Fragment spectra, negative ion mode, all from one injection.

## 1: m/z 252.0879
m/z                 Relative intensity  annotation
88.041              449                 C3H6NO2- (loss of C9H8O3)
91.975              114
93.035              111                 C6H5O- (loss of C6H9NO4)
119.052             247                 C8H7O- (loss of C4H7NO4)
133.056             118
162.071             90
208.099             124                 C11H14NO3- (loss of CO2)
252.088             999                 precursor
Result: Ion C12H14NO5-, likely [M-H]- of C12H15NO5; structure open. (p = 0.92). RT = 2.8 min Energy setting: 53.
Possible structures for C12H15NO5 [M-H]- (probability): 1-carboxyethyltyrosine, CC(NC(Cc1ccc(O)cc1)C(=O)O)C(=O)O 0.14; COCC(=O)NC(Cc1ccc(O)cc1)C(=O)O 0.12; not listed 0.74

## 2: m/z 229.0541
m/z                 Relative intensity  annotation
79.958              421
133.067             25
149.098             999                 C10H13O- (loss of SO3)
229.054             420                 precursor
Result: Ion C10H13O4S-, likely [M-H]- of C10H14O4S; structure open. Likely class: Organic sulfuric acids and derivatives. (p = 1.00). RT = 1.5 min Energy setting: 53.
Possible structures for C10H14O4S [M-H]- (probability): thymol sulfate, Cc1ccc(C(C)C)c(OS(=O)(=O)O)c1 0.07; (4-tert-butylphenyl) hydrogen sulfate, CC(C)(C)c1ccc(OS(=O)(=O)O)cc1 (in silico) 0.03; not listed 0.90

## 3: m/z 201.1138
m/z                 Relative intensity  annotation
57.034              342                 C3H5O- (loss of C7H12O3)
62.039              240
67.977              212
79.020              227                 C5H3O- (loss of C5H14O3)
85.066              277                 C5H9O- (loss of C5H8O3)
91.974              465
116.868             257
121.067             220                 C8H9O- (loss of C2H8O3)
139.114             500                 C9H15O- (loss of CH2O3)
157.124             375                 C9H17O2- (loss of CO2)
198.147             225
201.115             999                 precursor
Result: The ion is C10H17O4-. (p = 0.92). RT = 1.4 min Energy setting: 53.

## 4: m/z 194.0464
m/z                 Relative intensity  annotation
74.025              382                 C2H4NO2- (loss of C7H4O2)
79.958              94
91.974              29
93.035              999                 C6H5O- (loss of C3H3NO3)
100.005             491                 C3H2NO3- (loss of C6H6O)
118.031             33
150.057             131                 C8H8NO2- (loss of CO2)
194.048             145                 precursor
Result: The ion is C9H8NO4-. (p = 1.00). RT = 3.5 min Energy setting: 53.

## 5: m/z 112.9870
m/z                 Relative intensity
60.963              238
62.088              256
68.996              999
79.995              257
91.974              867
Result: Not annotated. RT = 6.0 min Energy setting: 53.

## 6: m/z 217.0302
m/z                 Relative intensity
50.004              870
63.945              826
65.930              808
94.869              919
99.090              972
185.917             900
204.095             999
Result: Not annotated. RT = 10.0 min Energy setting: 53.

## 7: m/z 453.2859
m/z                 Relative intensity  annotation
91.973              32
343.265             28
363.293             33
371.258             26
389.271             23
405.264             55
407.281             999                 C24H39O5- (loss of CH2O2)
425.294             22
432.820             22
453.285             146                 precursor
Result: The ion is C25H41O7-. Likely class: Steroids and steroid derivatives. (p = 0.99). RT = 1.0 min Energy setting: 53.

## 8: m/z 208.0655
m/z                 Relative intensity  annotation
74.025              72                  C2H4NO2- (loss of C5H10O2S)
79.958              999
80.966              114                 HO3S- (loss of C7H13NO)
106.982             123                 C2H3O3S- (loss of C5H11NO)
156.906             52
187.873             55
208.066             627                 precursor
Result: The ion is C7H14NO4S-. (p = 1.00). RT = 3.0 min Energy setting: 53.

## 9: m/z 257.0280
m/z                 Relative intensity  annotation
55.019              260                 C3H3O-
59.975              242
73.030              999                 C3H5O2- (loss of C5H5NaO6)
96.039              284
166.195             245
219.047             272
Result: The ion is C8H10NaO8-. This ion alone may not settle the call. (p = 0.91). RT = 2.0 min Energy setting: 53.

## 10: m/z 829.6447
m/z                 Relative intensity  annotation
78.959              999                 O3P-
91.974              67
168.044             31
769.626             60                  C44H86N2O6P- (loss of C2H4O2)
829.643             75                  precursor
Result: Lipid SM 40:2;O2 (C45H89N2O6P, [M+HCOO]-); chains and positions are not fixed. (p = 0.96). RT = 8.9 min Energy setting: 53.

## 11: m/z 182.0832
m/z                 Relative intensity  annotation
56.065              11
74.025              57                  C2H4NO2- (loss of C7H8O)
136.078             78                  C8H10NO- (loss of CH2O2)
138.094             287                 C8H12NO- (loss of CO2)
141.959             13
182.083             999                 precursor
Result: The ion is C9H12NO3-. (p = 0.91). RT = 1.4 min Energy setting: 53.

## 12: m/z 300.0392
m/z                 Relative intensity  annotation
79.958              448
80.966              238                 HO3S-
91.975              615
96.961              999                 HO4S-
138.972             529                 C2H3O5S- (loss of C6H11NO4)
198.993             188                 C4H7O7S- (loss of C4H7NO2)
300.040             529                 precursor
Result: Ion C8H14NO9S-, likely [M-H]- of C8H15NO9S; structure open. Likely class: Organooxygen compounds. (p = 1.00). RT = 8.8 min Energy setting: 53.
Possible structures for C8H15NO9S [M-H]- (probability): N-Acetylglucosamine 6-sulfate, CC(=O)NC1C(O)OC(COS(=O)(=O)O)C(O)C1O 0.42; CC(=O)NC1C(O)OC(CO)C(OS(=O)(=O)O)C1O 0.23; N-acetyl-d-galactosamine 4-sulfate, CC(=O)NC(C=O)C(O)C(OS(=O)(=O)O)C(O)CO 0.05; N-Acetylgalactosamine 6-sulfate, CC(=O)NC(C=O)C(O)C(O)C(O)COS(=O)(=O)O 0.05; not listed 0.25

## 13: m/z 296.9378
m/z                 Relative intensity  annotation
55.920              124
91.975              243
93.035              999                 C6H5O-
137.025             316                 C7H5O3- (loss of O6S2)
189.810             179
216.982             217                 C7H5O6S- (loss of SO3)
240.841             154
Result: Ion C7H5O9S2-, likely [M-H]- of C7H6O9S2; structure open. (p = 0.93). RT = 3.7 min Energy setting: 53.
Possible structures for C7H6O9S2 [M-H]- (probability): O=C(O)c1ccc(OS(=O)(=O)O)c(S(=O)(=O)O)c1 (in silico) 0.09; sulfo 2-sulfooxybenzoate, O=C(OS(=O)(=O)O)c1ccccc1OS(=O)(=O)O 0.04; O=C(OS(=O)(=O)O)c1ccc(OS(=O)(=O)O)cc1 (in silico) 0.03; not listed 0.84

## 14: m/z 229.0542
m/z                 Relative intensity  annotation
50.962              28
79.958              521
91.975              50
133.067             42                  C9H9O- (loss of CH4O3S)
149.098             999                 C10H13O- (loss of SO3)
175.118             31
229.055             484                 precursor
Result: Ion C10H13O4S-, likely [M-H]- of C10H14O4S; structure open. Likely class: Organic sulfuric acids and derivatives. (p = 1.00). RT = 0.9 min Energy setting: 53.
Possible structures for C10H14O4S [M-H]- (probability): thymol sulfate, Cc1ccc(C(C)C)c(OS(=O)(=O)O)c1 0.07; (4-tert-butylphenyl) hydrogen sulfate, CC(C)(C)c1ccc(OS(=O)(=O)O)cc1 (in silico) 0.03; not listed 0.90

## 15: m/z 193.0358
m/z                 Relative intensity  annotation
59.014              779                 C2H3O2- (loss of C4H6O5)
61.988              672
71.014              800                 C3H3O2- (loss of C3H6O5)
72.993              999                 C2HO3- (loss of C4H8O4)
77.871              564
85.030              509                 C4H5O2- (loss of C2H4O5)
113.026             792
Result: The ion is C6H9O7-. (p = 1.00). RT = 12.2 min Energy setting: 53.

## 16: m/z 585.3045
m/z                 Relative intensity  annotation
55.916              42
78.959              999                 O3P-
91.976              61
96.971              71                  H2O4P-
152.997             149
182.121             60
224.804             59
237.012             61
241.012             107                 C6H10O8P-
259.118             53
269.248             247
308.302             57
585.305             388                 precursor
Result: LPI 17:0, C26H51O12P, [M-H]-; lysophosphatidylinositol by its class-specific fragments. RT = 8.1 min Energy setting: 53.

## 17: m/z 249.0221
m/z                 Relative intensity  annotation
79.958              973
124.008             999                 C2H6NO3S- (loss of C2H7NO3S)
Result: The ion is C4H13N2O6S2-. (p = 0.95). RT = 11.1 min Energy setting: 53.

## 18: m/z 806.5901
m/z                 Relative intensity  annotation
64.061              233
78.960              608                 O3P-
83.011              203
86.998              195
154.127             293
255.234             495                 C16H31O2-
267.025             260
283.264             410
370.349             228                 C26H44N-
503.042             247
519.229             273
746.571             465                 C41H81NO8P- (loss of C2H4O2)
806.589             999                 precursor
Result: Head-group and chain ions give phosphatidylcholine: PC 16:0_18:0, C42H84NO8P, [M+HCOO]-. RT = 8.5 min Energy setting: 53.

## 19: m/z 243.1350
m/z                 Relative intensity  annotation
58.030              434                 C2H4NO- (loss of C9H15NO3)
72.045              502                 C3H6NO- (loss of C8H13NO3)
117.020             98                  C4H5O4- (loss of C7H14N2)
145.100             107                 C6H13N2O2- (loss of C5H6O2)
201.125             999                 C9H17N2O3- (loss of C2H2O)
243.135             944                 precursor
Result: Ion C11H19N2O4-, likely [M-H]- of C11H20N2O4; structure open. (p = 0.96). RT = 1.9 min Energy setting: 53.

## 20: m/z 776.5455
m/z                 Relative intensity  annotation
78.959              693                 O3P-
91.975              660
186.170             201
253.218             515                 C16H29O2-
255.233             186                 C16H31O2-
257.951             145
519.204             202
587.445             151                 C33H64O6P- (loss of C8H15NO4)
716.528             473                 C39H75NO8P- (loss of C2H4O2)
776.547             999                 precursor
Result: Fragments are those of a phosphatidylcholine. Mass fits PC 16:0_16:1, C40H78NO8P, as [M+HCOO]-. RT = 8.5 min Energy setting: 53.

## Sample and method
Organism: Rattus norvegicus
MS platform: Thermo Q Exactive Orbitrap
This injection: health: chronic social isolation (depression model); material: serum; treatment: vehicle (saline); time: 3 weeks treatment; group: Chronic social isolation; chromatography: HILIC; SeQuant ZIC-HILIC (150 x 2.1mm,5um)
Dataset: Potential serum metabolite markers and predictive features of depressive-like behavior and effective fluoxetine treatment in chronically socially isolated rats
